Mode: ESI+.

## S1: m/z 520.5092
vs (above 60% of base peak):
264.2690 [C18H34N+]
m (5-25%):
282.2790 [C18H36NO+], 265.2725, 252.2685 [C17H34N+]
w (below 5%):
520.5079 [C34H66NO2+ precursor], 283.2829
ID: Fragments are those of a ceramide. Mass fits Cer 18:1;O2/16:0, C34H67NO3, as [M+H-H2O]+. Elutes at 683 s.

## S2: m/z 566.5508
vs (above 60% of base peak):
264.2689 [C18H34N+]
m (5-25%):
282.2799 [C18H36NO+], 265.2721, 252.2681 [C17H34N+]
w (below 5%):
548.5413 [C36H70NO2+ loss of H2O], 283.2823, 253.2719
ID: [M+H]+ of Cer 18:1;O2/18:0, C36H71NO3 (rule-based lipid annotation). Elutes at 727 s.

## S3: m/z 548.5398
vs (above 60% of base peak):
264.2685 [C18H34N+]
m (5-25%):
282.2809 [C18H36NO+], 265.2722, 252.2703 [C17H34N+]
w (below 5%):
548.5390 [C36H70NO2+ precursor], 284.2859, 283.2837, 266.2746, 253.2734, 115.9646
ID: Level 3: Cer 18:1;O2/18:0 | C36H71NO3 | [M+H-H2O]+. Elutes at 727 s.

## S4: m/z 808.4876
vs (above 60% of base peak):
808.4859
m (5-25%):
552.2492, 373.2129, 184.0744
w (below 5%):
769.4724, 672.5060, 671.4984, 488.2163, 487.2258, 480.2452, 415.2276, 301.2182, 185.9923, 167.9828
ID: Unassigned. Elutes at 742 s.

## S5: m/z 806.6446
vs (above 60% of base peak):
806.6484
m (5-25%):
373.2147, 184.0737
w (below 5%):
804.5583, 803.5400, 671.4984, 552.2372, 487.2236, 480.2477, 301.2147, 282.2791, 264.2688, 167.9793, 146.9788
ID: Unknown. Elutes at 750 s.

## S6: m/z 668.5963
vs (above 60% of base peak):
668.5952 [C42H79NNaO3+ precursor]
w (below 5%):
666.7694, 311.2945 [C20H39O2+]
ID: [M+Na]+ of Cer 42:3;O2, C42H79NO3. This ion alone may not settle the call. Elutes at 783 s.

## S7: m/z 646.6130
vs (above 60% of base peak):
264.2694 [C18H34N+]
m (5-25%):
628.6033 [C42H78NO2+ loss of H2O], 282.2790 [C18H36NO+], 265.2724, 252.2693 [C17H34N+]
w (below 5%):
629.6063, 610.5881, 283.2842, 253.2731
ID: Level 3: Cer 18:1;O2/24:2 | C42H79NO3 | [M+H]+. Elutes at 786 s.

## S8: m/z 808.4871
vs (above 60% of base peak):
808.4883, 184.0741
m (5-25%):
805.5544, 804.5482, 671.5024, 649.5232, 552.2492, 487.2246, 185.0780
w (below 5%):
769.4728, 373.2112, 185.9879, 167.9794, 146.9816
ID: Unassigned. Elutes at 790 s.

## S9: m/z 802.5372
vs (above 60% of base peak):
184.0733
s (25-60%):
802.5352 [C44H78NNaO8P+ precursor]
m (5-25%):
744.4633 [C40H68NNaO8P+ loss of C4H10], 743.4594, 620.4739, 619.4694, 597.4879, 146.9822 [C2H5NaO4P+]
w (below 5%):
800.5179, 741.4417, 621.4735, 598.4869, 185.0765, 86.0994
ID: The ion is C44H78NNaO8P+. Elutes at 790 s.

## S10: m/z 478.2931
vs (above 60% of base peak):
339.2898 [C21H39O3+]
s (25-60%):
337.2738 [C21H37O3+]
m (5-25%):
340.2914, 338.2737, 308.2928, 147.1143, 135.1202, 123.1180 [C9H15+], 111.1184, 109.0997, 95.0859 [C7H11+]
ID: lysophosphatidylethanolamine; LPE 18:2; C23H44NO7P; [M+H]+. Elutes at 791 s.

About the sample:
Source given for the study: food metagenome
MS platform: maXis
Run details: material: egg yolk, raw; method: dilution 5x
Title: GFOP - subsets - Qemistree
